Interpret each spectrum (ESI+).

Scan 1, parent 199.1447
Mz=57.070 | int=13 | ann=C4H9+
Mz=84.081 | int=4
Mz=85.065 | int=13 | ann=C5H9O+
Mz=86.097 | int=2
Mz=98.060 | int=27 | ann=C5H8NO+
Mz=115.087 | int=100 | ann=C5H11N2O+ loss of C5H8O
Mz=116.090 | int=3
Mz=123.081 | int=4
Mz=128.951 | int=5
Mz=129.103 | int=7 | ann=C6H13N2O+ loss of C4H6O
Mz=130.967 | int=6
Mz=139.076 | int=2
Mz=148.977 | int=4
Mz=176.959 | int=2
Mz=181.134 | int=11 | ann=C10H17N2O+ loss of H2O
Mz=182.119 | int=2
Mz=199.145 | int=14 | ann=precursor
Interpretation: Composition C10H19N2O2+; not identified further. (p = 0.98). tR 1.8 min.

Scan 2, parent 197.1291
Mz=57.037 | int=4
Mz=68.916 | int=4
Mz=69.070 | int=8 | ann=C5H9+
Mz=70.066 | int=19 | ann=C4H8N+
Mz=76.917 | int=5
Mz=83.050 | int=5 | ann=C5H7O+
Mz=84.045 | int=78 | ann=C4H6NO+
Mz=86.097 | int=100 | ann=C5H12N+
Mz=95.086 | int=4 | ann=C7H11+
Mz=96.045 | int=5 | ann=C5H6NO+
Mz=98.060 | int=15 | ann=C5H8NO+ loss of C5H9NO
Mz=99.092 | int=7 | ann=C5H11N2+ loss of C5H6O2
Mz=110.060 | int=5 | ann=C6H8NO+ loss of C4H9NO
Mz=115.087 | int=13 | ann=C5H11N2O+ loss of C5H6O
Mz=120.056 | int=7
Mz=123.081 | int=15 | ann=C8H11O+ loss of C2H6N2O
Mz=129.066 | int=10 | ann=C5H9N2O2+ loss of C5H8
Mz=137.060 | int=5 | ann=C8H9O2+ loss of C2H8N2
Mz=137.097 | int=9 | ann=C9H13O+ loss of CH4N2O
Mz=139.076 | int=8 | ann=C8H11O2+ loss of C2H6N2
Mz=141.066 | int=8 | ann=C6H9N2O2+ loss of C4H8
Mz=151.087 | int=7 | ann=C8H11N2O+ loss of C2H6O
Mz=152.071 | int=6 | ann=C8H10NO2+ loss of C2H7N
Mz=152.107 | int=21 | ann=C9H14NO+ loss of CH3NO
Mz=169.134 | int=7 | ann=C9H17N2O+ loss of CO
Mz=179.118 | int=5 | ann=C10H15N2O+ loss of H2O
Mz=180.102 | int=15 | ann=C10H14NO2+ loss of NH3
Mz=197.129 | int=37 | ann=precursor
Interpretation: Composition C10H17N2O2+; not identified further. Class: Carboxylic acids and derivatives. (p = 0.93). tR 1.9 min.

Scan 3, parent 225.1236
Mz=65.039 | int=2
Mz=68.050 | int=3
Mz=70.065 | int=3
Mz=72.081 | int=3
Mz=76.931 | int=2
Mz=86.060 | int=20 | ann=C4H8NO+
Mz=86.097 | int=100 | ann=C5H12N+
Mz=87.100 | int=3
Mz=98.060 | int=3
Mz=107.086 | int=3
Mz=109.065 | int=8 | ann=C7H9O+
Mz=111.045 | int=3
Mz=113.060 | int=3
Mz=113.071 | int=3
Mz=114.055 | int=17 | ann=C5H8NO2+
Mz=114.091 | int=4 | ann=C6H12NO+
Mz=121.102 | int=7 | ann=C9H13+
Mz=123.081 | int=13 | ann=C8H11O+
Mz=125.060 | int=3
Mz=135.081 | int=3
Mz=136.113 | int=4 | ann=C9H14N+ loss of C2H3NO3
Mz=149.060 | int=5 | ann=C9H9O2+ loss of C2H8N2O
Mz=149.096 | int=7 | ann=C10H13O+ loss of CH4N2O2
Mz=153.139 | int=3
Mz=158.060 | int=6 | ann=C10H8NO+ loss of CH9NO2
Mz=167.106 | int=4 | ann=C10H15O2+ loss of CH2N2O
Mz=168.104 | int=4
Mz=169.086 | int=9 | ann=C9H13O3+ loss of C2H4N2
Mz=181.135 | int=4 | ann=C10H17N2O+ loss of CO2
Mz=199.145 | int=11
Mz=209.129 | int=3
Interpretation: Composition C11H17N2O3+; not identified further. (p = 0.99). tR 1.9 min.

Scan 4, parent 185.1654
Mz=70.066 | int=100 | ann=C4H8N+
Mz=72.081 | int=37 | ann=C4H10N+
Mz=73.084 | int=2
Mz=81.070 | int=2
Mz=84.045 | int=5 | ann=C4H6NO+
Mz=84.081 | int=2
Mz=84.960 | int=12
Mz=85.065 | int=2
Mz=86.097 | int=48 | ann=C5H12N+ loss of C5H9NO
Mz=88.112 | int=3
Mz=95.086 | int=2
Mz=97.065 | int=4 | ann=C6H9O+ loss of C4H12N2
Mz=109.065 | int=17
Mz=111.044 | int=3
Mz=114.055 | int=2
Mz=114.957 | int=3
Mz=117.980 | int=4
Mz=121.065 | int=2
Mz=121.101 | int=2
Mz=123.081 | int=4
Mz=125.060 | int=4
Mz=125.986 | int=2
Mz=126.092 | int=2
Mz=140.108 | int=10 | ann=C8H14NO+ loss of C2H7N
Mz=143.997 | int=2
Mz=162.007 | int=2
Mz=166.086 | int=2
Mz=167.070 | int=2
Mz=168.102 | int=12
Mz=169.086 | int=4
Mz=185.165 | int=58 | ann=precursor
Interpretation: Composition C10H21N2O+; not identified further. Class: Carboxylic acids and derivatives. (p = 0.97). tR 2.0 min.

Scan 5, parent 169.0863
Mz=55.055 | int=12 | ann=C4H7+
Mz=69.070 | int=16 | ann=C5H9+
Mz=71.050 | int=3
Mz=72.081 | int=12
Mz=79.054 | int=3
Mz=81.070 | int=4
Mz=83.049 | int=6 | ann=C5H7O+ loss of C4H6O2
Mz=83.086 | int=23 | ann=C6H11+ loss of C3H2O3
Mz=88.076 | int=3
Mz=88.953 | int=5
Mz=89.071 | int=4
Mz=93.070 | int=24 | ann=C7H9+ loss of C2H4O3
Mz=95.049 | int=3
Mz=96.044 | int=3
Mz=97.065 | int=4
Mz=99.044 | int=6 | ann=C5H7O2+ loss of C4H6O
Mz=100.112 | int=10
Mz=107.086 | int=25 | ann=C8H11+ loss of CH2O3
Mz=109.065 | int=6 | ann=C7H9O+ loss of C2H4O2
Mz=110.068 | int=12
Mz=111.044 | int=12 | ann=C6H7O2+ loss of C3H6O
Mz=111.081 | int=100 | ann=C7H11O+ loss of C2H2O2
Mz=112.047 | int=4
Mz=112.076 | int=3
Mz=113.060 | int=4
Mz=123.081 | int=4
Mz=124.076 | int=4
Mz=124.084 | int=6
Mz=125.060 | int=6 | ann=C7H9O2+ loss of C2H4O
Mz=125.096 | int=67 | ann=C8H13O+ loss of CO2
Mz=135.045 | int=3
Mz=152.107 | int=7
Mz=153.001 | int=14
Mz=153.055 | int=4 | ann=C8H9O3+ loss of CH4
Mz=153.091 | int=25
Mz=153.102 | int=3
Interpretation: Composition C9H13O3+; not identified further. (p = 0.99). tR 2.0 min.

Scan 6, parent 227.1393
Mz=68.050 | int=24 | ann=C4H6N+
Mz=70.065 | int=16 | ann=C4H8N+
Mz=81.070 | int=2
Mz=86.060 | int=68 | ann=C4H8NO+
Mz=86.097 | int=100 | ann=C5H12N+
Mz=93.972 | int=2
Mz=96.044 | int=2
Mz=114.055 | int=3
Mz=114.092 | int=4
Mz=121.101 | int=4 | ann=C9H13+
Mz=123.080 | int=5 | ann=C8H11O+
Mz=124.112 | int=3
Mz=153.139 | int=43 | ann=C9H17N2+ loss of C2H2O3
Mz=181.134 | int=61 | ann=C10H17N2O+ loss of CH2O2
Mz=182.137 | int=5
Mz=191.109 | int=2
Mz=196.940 | int=2
Mz=199.144 | int=5 | ann=C10H19N2O2+ loss of CO
Mz=209.129 | int=11 | ann=C11H17N2O2+ loss of H2O
Mz=227.140 | int=70 | ann=precursor
Interpretation: Likely formula C11H18N2O3 ([M+H]+, ion C11H19N2O3+). Class: Carboxylic acids and derivatives. (p = 0.96). tR 2.0 min.
Possible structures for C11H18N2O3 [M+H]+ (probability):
  CC(C)CC1NC(=O)C2C(O)CCN2C1=O (0.27)
  cyclo(L-Leu-L-4-Hyp), CC(C)CC1NC(=O)C2CC(O)CN2C1=O (0.12)
  cyclo(2-Hydroxy-Pro-Leu), CC(C)CC1NC(=O)C2(O)CCCN2C1=O (0.09)
  CCC(C)C1NC(=O)C2C(O)CCN2C1=O (0.06)
  CC(C)CC1N=C(O)C2CCC(O)N2C1=O (0.06)
  not listed (0.40)

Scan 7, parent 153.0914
Mz=58.066 | int=14
Mz=59.050 | int=5 | ann=C3H7O+ loss of C6H6O
Mz=59.073 | int=13
Mz=80.050 | int=5
Mz=83.061 | int=8
Mz=84.011 | int=4
Mz=87.922 | int=5
Mz=88.990 | int=5
Mz=93.070 | int=75 | ann=C7H9+ loss of C2H4O2
Mz=95.049 | int=14 | ann=C6H7O+ loss of C3H6O
Mz=102.022 | int=11
Mz=107.001 | int=5
Mz=107.086 | int=13 | ann=C8H11+ loss of CH2O2
Mz=110.096 | int=10
Mz=111.055 | int=7
Mz=111.081 | int=100 | ann=C7H11O+ loss of C2H2O
Mz=112.006 | int=11
Mz=112.076 | int=14
Mz=124.076 | int=17
Mz=125.071 | int=5
Mz=125.097 | int=8 | ann=C8H13O+ loss of CO
Mz=125.107 | int=4
Mz=126.091 | int=5
Mz=130.017 | int=23
Mz=135.081 | int=16 | ann=C9H11O+ loss of H2O
Mz=136.076 | int=18
Mz=153.091 | int=25 | ann=precursor
Interpretation: Composition C9H13O2+; not identified further. (p = 1.00). tR 2.1 min.

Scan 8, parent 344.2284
Mz=70.066 | int=3
Mz=86.097 | int=3
Mz=87.044 | int=3
Mz=89.060 | int=100 | ann=C4H9O2+
Mz=90.063 | int=2
Mz=105.034 | int=9 | ann=C7H5O+
Mz=133.086 | int=62 | ann=C6H13O3+
Mz=163.076 | int=11 | ann=C10H11O2+
Mz=164.079 | int=3
Mz=177.113 | int=10 | ann=C8H17O4+
Mz=187.144 | int=6
Mz=327.203 | int=2
Interpretation: C14H30O8, seen as [M+NH4]+; assigned to heptaethylene glycol, OCCOCCOCCOCCOCCOCCOCCO. Class: Organooxygen compounds. (p = 0.93). tR 2.2 min.
Possible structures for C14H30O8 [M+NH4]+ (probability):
  heptaethylene glycol, OCCOCCOCCOCCOCCOCCOCCO (0.93)
  not listed (0.07)

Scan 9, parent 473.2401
Mz=70.066 | int=100 | ann=C4H8N+
Mz=71.069 | int=3
Mz=72.081 | int=4
Mz=84.081 | int=3
Mz=86.060 | int=13 | ann=C4H8NO+
Mz=86.096 | int=17 | ann=C5H12N+
Mz=98.060 | int=20 | ann=C5H8NO+
Mz=115.087 | int=4 | ann=C5H11N2O+
Mz=116.071 | int=40 | ann=C5H10NO2+
Mz=126.055 | int=36 | ann=C6H8NO2+
Mz=127.087 | int=8 | ann=C6H11N2O+
Mz=129.102 | int=6 | ann=C6H13N2O+
Mz=136.076 | int=86 | ann=C8H10NO+
Mz=137.079 | int=2
Mz=143.082 | int=3
Mz=167.118 | int=12 | ann=C9H15N2O+
Mz=178.004 | int=3
Mz=187.976 | int=3
Mz=189.087 | int=3
Mz=195.113 | int=20 | ann=C10H15N2O2+
Mz=226.119 | int=3
Mz=233.129 | int=78 | ann=C13H17N2O2+
Mz=234.132 | int=7
Mz=261.124 | int=58 | ann=C14H17N2O3+
Mz=279.134 | int=21 | ann=C14H19N2O4+
Mz=358.176 | int=13 | ann=C19H24N3O4+
Mz=376.187 | int=16 | ann=C19H26N3O5+ loss of C5H7NO
Mz=473.242 | int=6 | ann=precursor
Interpretation: Likely formula C24H32N4O6 ([M+H]+, ion C24H33N4O6+). Class: Polypeptides. (p = 0.96). tR 2.2 min.
Possible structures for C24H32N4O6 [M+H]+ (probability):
  O=C(O)C1CCCN1C(=O)C(Cc1ccc(O)cc1)NC(=O)C1CCCN1C(=O)C1CCCN1 (in silico) (0.23)
  not listed (0.77)

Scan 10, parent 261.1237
Mz=68.050 | int=19 | ann=C4H6N+
Mz=70.066 | int=6 | ann=C4H8N+
Mz=86.060 | int=45 | ann=C4H8NO+
Mz=97.065 | int=4 | ann=C6H9O+
Mz=101.060 | int=5 | ann=C5H9O2+
Mz=109.065 | int=4 | ann=C7H9O+
Mz=120.081 | int=100 | ann=C8H10N+
Mz=121.084 | int=3
Mz=123.080 | int=3
Mz=137.096 | int=2
Mz=165.092 | int=2
Mz=167.070 | int=3
Mz=169.086 | int=12 | ann=C9H13O3+ loss of C5H4N2
Mz=170.069 | int=2
Mz=170.097 | int=3
Mz=187.123 | int=20 | ann=C12H15N2+ loss of C2H2O3
Mz=215.118 | int=23 | ann=C13H15N2O+ loss of CH2O2
Mz=216.122 | int=3
Mz=233.129 | int=8 | ann=C13H17N2O2+ loss of CO
Mz=243.113 | int=4
Mz=261.124 | int=29 | ann=precursor
Interpretation: Composition C14H17N2O3+; not identified further. Class: Carboxylic acids and derivatives. (p = 1.00). tR 2.2 min.

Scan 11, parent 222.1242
Mz=70.066 | int=8 | ann=C4H8N+
Mz=72.081 | int=100 | ann=C4H10N+
Mz=80.050 | int=6
Mz=84.081 | int=3 | ann=C5H10N+
Mz=94.029 | int=15
Mz=123.056 | int=7 | ann=C6H7N2O+ loss of C5H9NO
Mz=129.103 | int=81 | ann=C6H13N2O+ loss of C5H3NO
Mz=151.050 | int=14 | ann=C7H7N2O2+ loss of C4H9N
Mz=155.082 | int=7 | ann=C7H11N2O2+ loss of C4H5N
Mz=163.087 | int=14
Mz=165.102 | int=11
Mz=177.103 | int=3
Mz=191.083 | int=8
Mz=204.138 | int=3
Mz=205.098 | int=8
Mz=205.131 | int=2
Mz=222.124 | int=5 | ann=precursor
Interpretation: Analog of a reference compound (O=C(NCC(=O)N1CCCC1)Nc1ccc2ccccc2c1); mass difference -76.0313, -C6H4. Likely C11H15N3O2, observed as [M+H]+. The formula is firmer than the structure. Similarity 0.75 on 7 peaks. tR 2.2 min.

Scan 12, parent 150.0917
Mz=54.946 | int=1
Mz=58.029 | int=3 | ann=C2H4NO+ loss of C7H8
Mz=60.018 | int=2
Mz=68.982 | int=1
Mz=82.014 | int=5
Mz=86.993 | int=3
Mz=91.054 | int=59 | ann=C7H7+ loss of C2H5NO
Mz=93.070 | int=2
Mz=100.024 | int=10
Mz=104.913 | int=1
Mz=105.004 | int=3
Mz=105.034 | int=12 | ann=C7H5O+ loss of C2H7N
Mz=105.070 | int=2
Mz=106.037 | int=3
Mz=109.065 | int=2
Mz=110.009 | int=11
Mz=122.097 | int=2
Mz=123.081 | int=4 | ann=C8H11O+ loss of HCN
Mz=128.020 | int=29
Mz=150.092 | int=100 | ann=precursor
Interpretation: Composition C9H12NO+; not identified further. Class: Benzene and substituted derivatives. (p = 0.97). tR 2.3 min.

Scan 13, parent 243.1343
Mz=84.045 | int=66 | ann=C4H6NO+
Mz=85.048 | int=31
Mz=86.097 | int=100 | ann=C5H12N+
Mz=87.100 | int=59
Mz=101.060 | int=2
Mz=109.065 | int=3
Mz=129.066 | int=7 | ann=C5H9N2O2+
Mz=130.070 | int=5
Mz=132.102 | int=47 | ann=C6H14NO2+
Mz=133.106 | int=49
Mz=134.107 | int=5
Mz=141.066 | int=4 | ann=C6H9N2O2+
Mz=142.070 | int=5
Mz=145.134 | int=2
Mz=169.086 | int=4
Mz=197.129 | int=6 | ann=C10H17N2O2+ loss of CH2O2
Mz=198.133 | int=43
Mz=199.135 | int=7
Interpretation: Composition C11H19N2O4+; not identified further. Class: Carboxylic acids and derivatives. (p = 1.00). tR 2.3 min.
Possible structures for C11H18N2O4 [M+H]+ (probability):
  Pyroglutamylleucine, CC(C)CC(NC(=O)C1CCC(=O)N1)C(=O)O (0.22)
  PyroglutamylIsoleucine, CCC(C)C(NC(=O)C1CCC(=O)N1)C(=O)O (0.07)
  not listed (0.71)

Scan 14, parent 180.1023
Mz=53.033 | int=1
Mz=73.029 | int=1 | ann=C3H5O2+
Mz=79.920 | int=1
Mz=82.065 | int=1 | ann=C5H8N+ loss of C5H6O2
Mz=86.097 | int=14
Mz=86.898 | int=1
Mz=105.034 | int=5 | ann=C7H5O+ loss of C3H9NO
Mz=107.049 | int=1 | ann=C7H7O+ loss of C3H7NO
Mz=107.085 | int=2 | ann=C8H11+ loss of C2H3NO2
Mz=110.060 | int=2 | ann=C6H8NO+ loss of C4H6O
Mz=111.969 | int=4
Mz=121.065 | int=2 | ann=C8H9O+ loss of C2H5NO
Mz=121.102 | int=5 | ann=C9H13+ loss of CHNO2
Mz=123.081 | int=11 | ann=C8H11O+ loss of C2H3NO
Mz=134.097 | int=16 | ann=C9H12N+ loss of CH2O2
Mz=135.081 | int=12 | ann=C9H11O+ loss of CH3NO
Mz=137.084 | int=1
Mz=137.097 | int=3 | ann=C9H13O+ loss of HNCO
Mz=138.092 | int=3 | ann=C8H12NO+ loss of C2H2O
Mz=139.964 | int=3
Mz=140.071 | int=2 | ann=C7H10NO2+ loss of C3H4
Mz=145.065 | int=2 | ann=C10H9O+ loss of H2O + NH3
Mz=147.068 | int=2
Mz=151.123 | int=3
Mz=152.071 | int=3 | ann=C8H10NO2+ loss of C2H4
Mz=152.107 | int=23 | ann=C9H14NO+ loss of CO
Mz=153.110 | int=1
Mz=162.092 | int=21 | ann=C10H12NO+ loss of H2O
Mz=163.076 | int=4 | ann=C10H11O2+ loss of NH3
Mz=163.123 | int=3
Mz=180.102 | int=100 | ann=precursor
Interpretation: Likely formula C10H13NO2 ([M+H]+, ion C10H14NO2+). (p = 0.87). tR 2.3 min.

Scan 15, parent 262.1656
Mz=58.066 | int=7
Mz=59.050 | int=4
Mz=70.066 | int=2
Mz=86.060 | int=10
Mz=95.085 | int=2
Mz=97.065 | int=8 | ann=C6H9O+
Mz=101.060 | int=41 | ann=C5H9O2+
Mz=105.034 | int=2
Mz=109.065 | int=29 | ann=C7H9O+
Mz=111.044 | int=3
Mz=116.071 | int=3
Mz=120.081 | int=5
Mz=121.102 | int=6 | ann=C9H13+
Mz=123.081 | int=12 | ann=C8H11O+
Mz=123.117 | int=6 | ann=C9H15+
Mz=125.059 | int=3
Mz=127.076 | int=3
Mz=131.049 | int=5 | ann=C9H7O+
Mz=132.053 | int=4
Mz=135.081 | int=2
Mz=141.092 | int=3
Mz=163.112 | int=4
Mz=167.070 | int=4 | ann=C9H11O3+ loss of C3H13NO2
Mz=167.107 | int=4 | ann=C10H15O2+ loss of C2H9NO3
Mz=169.086 | int=100 | ann=C9H13O3+ loss of C3H11NO2
Mz=170.090 | int=5
Mz=173.096 | int=3
Mz=181.084 | int=2
Mz=181.122 | int=2
Mz=188.108 | int=11
Mz=193.157 | int=2
Mz=209.118 | int=4
Mz=227.092 | int=3
Mz=227.128 | int=10 | ann=C12H19O4+ loss of H2O + NH3
Mz=245.131 | int=2
Interpretation: Likely formula C12H20O5 ([M+NH4]+, ion C12H24NO5+). (p = 0.95). tR 2.4 min.

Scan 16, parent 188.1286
Mz=55.055 | int=8 | ann=C4H7+
Mz=69.070 | int=9 | ann=C5H9+
Mz=71.049 | int=2
Mz=72.081 | int=17
Mz=81.070 | int=3
Mz=83.086 | int=18 | ann=C6H11+
Mz=84.081 | int=3
Mz=86.060 | int=2
Mz=86.097 | int=3
Mz=88.112 | int=5
Mz=91.054 | int=3
Mz=93.070 | int=14 | ann=C7H9+ loss of C2H9NO3
Mz=107.085 | int=10 | ann=C8H11+ loss of CH7NO3
Mz=109.065 | int=11 | ann=C7H9O+ loss of C2H9NO2
Mz=109.076 | int=3
Mz=110.068 | int=5
Mz=111.081 | int=100 | ann=C7H11O+ loss of C2H7NO2
Mz=112.084 | int=4
Mz=118.066 | int=5
Mz=123.081 | int=4
Mz=125.096 | int=80 | ann=C8H13O+ loss of CH5NO2
Mz=126.100 | int=4
Mz=129.091 | int=3
Mz=135.081 | int=2
Mz=153.091 | int=57 | ann=C9H13O2+ loss of H2O + NH3
Mz=154.095 | int=3
Mz=170.118 | int=2
Mz=171.102 | int=12 | ann=C9H15O3+ loss of NH3
Mz=188.126 | int=9
Interpretation: Composition C9H18NO3+; not identified further. Class: Lactones. (p = 1.00). tR 2.5 min.

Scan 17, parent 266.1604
Mz=55.055 | int=4 | ann=C4H7+
Mz=57.034 | int=18 | ann=C3H5O+
Mz=59.050 | int=52 | ann=C3H7O+
Mz=67.054 | int=4 | ann=C5H7+
Mz=69.034 | int=4 | ann=C4H5O+
Mz=70.066 | int=10
Mz=71.050 | int=28 | ann=C4H7O+
Mz=84.081 | int=6
Mz=85.065 | int=6 | ann=C5H9O+
Mz=87.044 | int=5 | ann=C4H7O2+
Mz=97.065 | int=15 | ann=C6H9O+
Mz=99.044 | int=17 | ann=C5H7O2+
Mz=101.060 | int=67 | ann=C5H9O2+
Mz=102.064 | int=5
Mz=105.034 | int=16 | ann=C7H5O+
Mz=113.060 | int=9 | ann=C6H9O2+
Mz=113.080 | int=5
Mz=121.102 | int=36 | ann=C9H13+
Mz=123.081 | int=100 | ann=C8H11O+
Mz=124.083 | int=7
Mz=131.070 | int=14 | ann=C6H11O3+
Mz=141.092 | int=8 | ann=C8H13O2+
Mz=163.075 | int=14 | ann=C10H11O2+
Mz=172.104 | int=5
Mz=193.883 | int=5
Mz=209.080 | int=6
Mz=225.926 | int=5
Interpretation: Likely formula C11H20O6 ([M+NH4]+, ion C11H24NO6+). (p = 0.93). tR 2.6 min.

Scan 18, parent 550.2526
Mz=60.045 | int=13 | ann=C2H6NO+
Mz=70.066 | int=9 | ann=C4H8N+
Mz=72.081 | int=3
Mz=86.097 | int=5 | ann=C5H12N+
Mz=136.076 | int=100 | ann=C8H10NO+
Mz=137.080 | int=44
Mz=138.082 | int=3
Mz=177.103 | int=4
Mz=178.106 | int=3
Mz=197.129 | int=6 | ann=C10H17N2O2+
Mz=198.133 | int=4
Mz=205.098 | int=5 | ann=C11H13N2O2+
Mz=206.101 | int=3
Mz=222.077 | int=3
Mz=223.081 | int=2
Mz=223.108 | int=25 | ann=C11H15N2O3+
Mz=224.112 | int=19
Mz=225.122 | int=4
Mz=226.127 | int=3
Mz=239.103 | int=8 | ann=C11H15N2O4+
Mz=240.107 | int=6
Mz=251.103 | int=2
Mz=252.106 | int=2
Mz=295.148 | int=2
Mz=313.158 | int=2
Interpretation: Composition C25H36N5O9+; not identified further. Class: Polypeptides. (p = 0.93). tR 2.6 min.

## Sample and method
Species: Homo sapiens
Acquired on: Q Exactive
Treatment: hydrogen peroxide bleaching
Material: tooth crown (enamel and dentin)
Method: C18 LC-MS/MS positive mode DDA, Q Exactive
Title: phase 3 300 human teeth samples
Keywords: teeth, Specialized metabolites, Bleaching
